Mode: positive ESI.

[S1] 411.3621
over 50%: 107.084 [C8H11+], 109.064 [C7H9O+], 109.101 [C8H13+]
15 to 50%: 107.046, 117.068, 123.116 [C9H15+], 131.083, 133.066, 133.100, 145.099, 149.093, 157.100 [C12H13+], 161.097, 163.111 [C11H15O+], 163.150, 168.088, 171.114, 173.132 [C13H17+], 175.111 [C12H15O+], 230.099
4 to 15%: 111.118, 121.103, 135.078, 135.118, 137.135, 143.085 [C11H11+], 149.132 [C11H17+], 155.083
-> Ion formula C29H47O+; adduct and structure open. tR 1126 s.
Candidates for C29H46O [M+H]+, with the chance of each: 0.14 Stigmasta-4,22-dien-3-one, CCC(C=CC(C)C1CCC2C3CCC4=CC(=O)CCC4(C)C3CCC12C)C(C)C | 0.09 4alpha-methyl-5alpha-ergosta-8,14,24(28)-trien-3beta-ol, C=C(CCC(C)C1CC=C2C3=C(CCC21C)C1(C)CCC(O)C(C)C1CC3)C(C)C | 0.06 Stigmasta-7,22E,25-trien-3beta-ol, C=C(C)C(C=CC(C)C1CCC2C3=CCC4CC(O)CCC4(C)C3CCC21C)CC | 0.05 CCC(C=CC(C)C1CCC2C3CC=C4CC(=O)CCC4(C)C3CCC12C)C(C)C | 0.66 something else

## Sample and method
Source: Oldenlandia diffusa
MS platform: 6545 Q-TOF LC/MS
Preparation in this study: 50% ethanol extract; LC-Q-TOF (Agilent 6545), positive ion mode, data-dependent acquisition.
Sample: material: herbal medicine (traditional Chinese medicine) extract; extract: 50% ethanol
Data set: TCM BHSSC 50% EtOH extract Positive ion data
